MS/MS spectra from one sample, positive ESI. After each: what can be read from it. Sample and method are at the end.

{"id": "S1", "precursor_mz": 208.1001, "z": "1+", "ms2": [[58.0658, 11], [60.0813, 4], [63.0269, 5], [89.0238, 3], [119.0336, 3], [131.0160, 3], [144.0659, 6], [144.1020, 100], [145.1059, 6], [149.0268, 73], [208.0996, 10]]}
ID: Ion formula probably C8H18NO3S+. Estimated probability 0.75. It comes off at 122 s.
Assigned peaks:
- 208.0996 C8H18NO3S+ (precursor)
- 149.0268 C5H9O3S+ (C3H9N lost)
- 144.1020 C7H14NO2+ (CH4OS lost)
- 144.0659 C6H10NO3+ (C2H8S lost)
- 63.0269 C2H7S+ (C6H11NO3 lost)
- 58.0658 C3H8N+ (C5H10O3S lost)
Chance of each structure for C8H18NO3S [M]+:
- CS(=O)CCC(C(=O)O)[N+](C)(C)C (in silico) 0.06
- CSOC(CC(=O)O)C[N+](C)(C)C (in silico) 0.04
- not listed 0.90

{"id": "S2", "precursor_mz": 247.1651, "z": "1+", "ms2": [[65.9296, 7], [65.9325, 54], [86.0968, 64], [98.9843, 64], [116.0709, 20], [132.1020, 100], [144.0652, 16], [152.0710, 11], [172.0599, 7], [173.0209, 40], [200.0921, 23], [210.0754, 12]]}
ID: Ion formula C11H23N2O4+; adduct and structure open. Estimated probability 0.99. It comes off at 124 s.
Assigned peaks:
- 152.0710 C8H10NO2+ (C3H13NO2 lost)
- 144.0652 C6H10NO3+ (C5H13NO lost)
- 132.1020 C6H14NO2+ (C5H9NO2 lost)
- 116.0709 C5H10NO2+ (C6H13NO2 lost)
- 86.0968 C5H12N+ (C6H11NO4 lost)

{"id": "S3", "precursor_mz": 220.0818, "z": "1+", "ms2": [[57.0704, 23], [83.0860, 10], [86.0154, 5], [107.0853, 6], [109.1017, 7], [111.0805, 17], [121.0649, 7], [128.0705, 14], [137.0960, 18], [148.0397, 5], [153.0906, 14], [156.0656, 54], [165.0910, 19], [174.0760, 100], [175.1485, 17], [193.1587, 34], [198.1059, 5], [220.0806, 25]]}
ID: Ion C8H14NO6+, likely [M+H]+ of C8H13NO6; structure open. Estimated probability 0.99. It comes off at 123 s.
Assigned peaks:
- 220.0806 C8H14NO6+ (precursor)
- 174.0760 C7H12NO4+ (CH2O2 lost)
- 156.0656 C7H10NO3+ (CH2O2 + H2O lost)
- 148.0397 C8H6NO2+ (H8O4 lost)
- 128.0705 C6H10NO2+ (C2H4O4 lost)
- 111.0805 C7H11O+ (CH3NO5 lost)
- 83.0860 C6H11+ (C2H3NO6 lost)
- 57.0704 C4H9+ (C4H5NO6 lost)

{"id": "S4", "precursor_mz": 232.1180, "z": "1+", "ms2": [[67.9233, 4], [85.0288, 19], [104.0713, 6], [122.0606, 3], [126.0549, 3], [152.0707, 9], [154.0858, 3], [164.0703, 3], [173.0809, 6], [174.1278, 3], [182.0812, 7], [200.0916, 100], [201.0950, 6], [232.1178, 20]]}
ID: Ion formula C10H18NO5+; adduct and structure open. Estimated probability 0.98. It comes off at 132 s.
Assigned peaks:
- 232.1178 C10H18NO5+ (precursor)
- 200.0916 C9H14NO4+ (CH4O lost)
- 182.0812 C9H12NO3+ (CH6O2 lost)
- 173.0809 C8H13O4+ (C2H5NO lost)
- 152.0707 C8H10NO2+ (C2H8O3 lost)
- 104.0713 C4H10NO2+ (C6H8O3 lost)
- 85.0288 C4H5O2+ (C6H13NO3 lost)

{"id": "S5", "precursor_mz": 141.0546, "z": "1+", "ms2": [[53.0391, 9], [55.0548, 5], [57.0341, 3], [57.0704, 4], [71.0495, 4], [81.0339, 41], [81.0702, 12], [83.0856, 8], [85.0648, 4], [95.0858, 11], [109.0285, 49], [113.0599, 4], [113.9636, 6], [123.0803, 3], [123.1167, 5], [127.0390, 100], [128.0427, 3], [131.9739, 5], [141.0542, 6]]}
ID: Ion formula C7H9O3+; adduct and structure open. Estimated probability 1.00. It comes off at 131 s.
Assigned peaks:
- 141.0542 C7H9O3+ (precursor)
- 127.0390 C6H7O3+ (CH2 lost)
- 113.0599 C6H9O2+ (CO lost)
- 109.0285 C6H5O2+ (CH4O lost)
- 81.0339 C5H5O+ (C2H4O2 lost)
- 71.0495 C4H7O+ (C3H2O2 lost)
- 57.0704 C4H9+ (C3O3 lost)
- 55.0548 C4H7+ (C3H2O3 lost)
- 53.0391 C4H5+ (C3H4O3 lost)
Chance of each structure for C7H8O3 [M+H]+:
- COCc1ccc(C=O)o1 0.03
- methyl 2-oxabicyclo[3.1.0]hex-3-ene-4-carboxylate, COC(=O)C1=COC2CC12 0.03
- methyl 2-methyl-3-oxocyclobutene-1-carboxylate, COC(=O)C1=C(C)C(=O)C1 0.03
- methyl 5-oxocyclopentene-1-carboxylate, COC(=O)C1=CCCC1=O 0.03
- not listed 0.88

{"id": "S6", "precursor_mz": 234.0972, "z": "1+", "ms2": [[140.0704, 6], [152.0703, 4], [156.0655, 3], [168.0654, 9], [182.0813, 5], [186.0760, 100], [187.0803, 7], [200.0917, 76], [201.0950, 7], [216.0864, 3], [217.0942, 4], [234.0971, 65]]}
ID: Ion C9H16NO6+, likely [M+H]+ of C9H15NO6; structure open. Estimated probability 0.76. It comes off at 147 s.
Assigned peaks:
- 234.0971 C9H16NO6+ (precursor)
- 186.0760 C8H12NO4+ (CH4O2 lost)
- 168.0654 C8H10NO3+ (CH6O3 lost)
- 140.0704 C7H10NO2+ (C2H6O4 lost)

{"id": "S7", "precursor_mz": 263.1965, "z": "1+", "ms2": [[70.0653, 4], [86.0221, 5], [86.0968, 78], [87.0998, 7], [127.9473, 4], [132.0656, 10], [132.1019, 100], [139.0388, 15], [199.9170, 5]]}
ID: Ion formula C12H27N2O4+; adduct and structure open. Likely class: Carboxylic acids and derivatives. Estimated probability 1.00. It comes off at 119 s.
Assigned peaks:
- 139.0388 C7H7O3+ (C5H20N2O lost)
- 132.1019 C6H14NO2+ (C6H13NO2 lost)
- 132.0656 C5H10NO3+ (C7H17NO lost)
- 86.0968 C5H12N+ (C7H15NO4 lost)
- 70.0653 C4H8N+ (C8H19NO4 lost)

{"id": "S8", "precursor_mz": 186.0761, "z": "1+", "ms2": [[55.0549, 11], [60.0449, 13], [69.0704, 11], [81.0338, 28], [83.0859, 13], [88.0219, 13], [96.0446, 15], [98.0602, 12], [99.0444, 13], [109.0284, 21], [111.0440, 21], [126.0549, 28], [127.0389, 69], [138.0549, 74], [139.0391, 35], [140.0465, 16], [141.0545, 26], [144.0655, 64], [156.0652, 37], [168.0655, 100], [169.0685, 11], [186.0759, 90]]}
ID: Ion formula C8H12NO4+; adduct and structure open. Estimated probability 1.00. It comes off at 114 s.
Assigned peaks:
- 186.0759 C8H12NO4+ (precursor)
- 168.0655 C8H10NO3+ (H2O lost)
- 156.0652 C7H10NO3+ (CH2O lost)
- 144.0655 C6H10NO3+ (C2H2O lost)
- 141.0545 C7H9O3+ (CH3NO lost)
- 140.0465 C7H8O3+•
- 139.0391 C7H7O3+ (CH5NO lost)
- 138.0549 C7H8NO2+ (CH4O2 lost)
- 127.0389 C6H7O3+ (C2H5NO lost)
- 126.0549 C6H8NO2+ (C2H4O2 lost)
- 111.0440 C6H7O2+ (C2H5NO2 lost)
- 109.0284 C6H5O2+ (C2H7NO2 lost)
- 99.0444 C5H7O2+ (C3H5NO2 lost)
- 98.0602 C5H8NO+ (C3H4O3 lost)
- 96.0446 C5H6NO+ (C3H6O3 lost)
- 83.0859 C6H11+ (C2HNO4 lost)
- 81.0338 C5H5O+ (C3H7NO3 lost)
- 69.0704 C5H9+ (C3H3NO4 lost)
- 60.0449 C2H6NO+ (C6H6O3 lost)
- 55.0549 C4H7+ (C4H5NO4 lost)

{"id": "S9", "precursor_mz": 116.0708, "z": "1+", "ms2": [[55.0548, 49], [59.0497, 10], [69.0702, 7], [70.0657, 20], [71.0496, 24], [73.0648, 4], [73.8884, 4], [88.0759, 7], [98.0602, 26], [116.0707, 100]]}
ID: Ion formula C5H10NO2+; adduct and structure open. Estimated probability 1.00. It comes off at 132 s.
Assigned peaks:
- 116.0707 C5H10NO2+ (precursor)
- 98.0602 C5H8NO+ (H2O lost)
- 88.0759 C4H10NO+ (CO lost)
- 73.0648 C4H9O+ (HNCO lost)
- 71.0496 C4H7O+ (CH3NO lost)
- 70.0657 C4H8N+ (CH2O2 lost)
- 59.0497 C3H7O+ (C2H3NO lost)
- 55.0548 C4H7+ (CH3NO2 lost)

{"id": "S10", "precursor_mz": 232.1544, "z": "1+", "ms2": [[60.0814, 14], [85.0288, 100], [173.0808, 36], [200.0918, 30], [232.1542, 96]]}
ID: CAR 4:0, C11H21NO4, [M+H]+ (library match). Branching and the place of the chain on the backbone are not determined. It comes off at 148 s.
Assigned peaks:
- 232.1542 C11H22NO4+ (precursor)
- 173.0808 C8H13O4+ (C3H9N lost)
- 85.0288 C4H5O2+ (C7H17NO2 lost)
- 60.0814 C3H10N+ (C8H12O4 lost)

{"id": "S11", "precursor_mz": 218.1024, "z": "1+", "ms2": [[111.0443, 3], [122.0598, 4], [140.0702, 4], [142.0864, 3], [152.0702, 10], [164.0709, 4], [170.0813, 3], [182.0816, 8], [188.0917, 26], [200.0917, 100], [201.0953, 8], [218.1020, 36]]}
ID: Ion C9H16NO5+, likely [M+H]+ of C9H15NO5; structure open. Estimated probability 0.72. It comes off at 143 s.
Assigned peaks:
- 218.1020 C9H16NO5+ (precursor)
- 200.0917 C9H14NO4+ (H2O lost)
- 188.0917 C8H14NO4+ (CH2O lost)
- 182.0816 C9H12NO3+ (2 H2O lost)
- 152.0702 C8H10NO2+ (CH6O3 lost)
Chance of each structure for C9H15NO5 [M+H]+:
- COC1=C(NCO)CC(O)(CO)CC1=O (in silico) 0.20
- O=C1CCC2(CO)C(O)C(O)C(O)CN12 0.05
- not listed 0.75

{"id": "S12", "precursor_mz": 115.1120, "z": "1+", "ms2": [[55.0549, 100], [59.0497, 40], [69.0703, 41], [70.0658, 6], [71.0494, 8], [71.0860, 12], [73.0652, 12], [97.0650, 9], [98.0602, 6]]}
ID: Ion C7H15O+, likely [M+H]+ of C7H14O; structure open. Estimated probability 0.98. It comes off at 118 s.
Assigned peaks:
- 73.0652 C4H9O+ (C3H6 lost)
- 71.0860 C5H11+ (C2H4O lost)
- 71.0494 C4H7O+ (C3H8 lost)
- 69.0703 C5H9+ (C2H6O lost)
- 59.0497 C3H7O+ (C4H8 lost)
- 55.0549 C4H7+ (C3H8O lost)
Chance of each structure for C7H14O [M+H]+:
- 3-Methylhexanal, CCCC(C)CC=O 0.08
- 4-methyl-2-hexanone, CCC(C)CC(C)=O 0.08
- Heptanal, CCCCCCC=O 0.07
- 5-Methyl-2-hexanone, CC(=O)CCC(C)C 0.06
- heptan-2-one, CCCCCC(C)=O 0.06
- not listed 0.65

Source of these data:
Species: Pavona decussata
MS platform: ThermoTM Q-ExactiveTM mass spectrometer
Preparation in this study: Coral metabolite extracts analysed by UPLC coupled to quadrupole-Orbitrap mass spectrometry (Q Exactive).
Material: coral
Project: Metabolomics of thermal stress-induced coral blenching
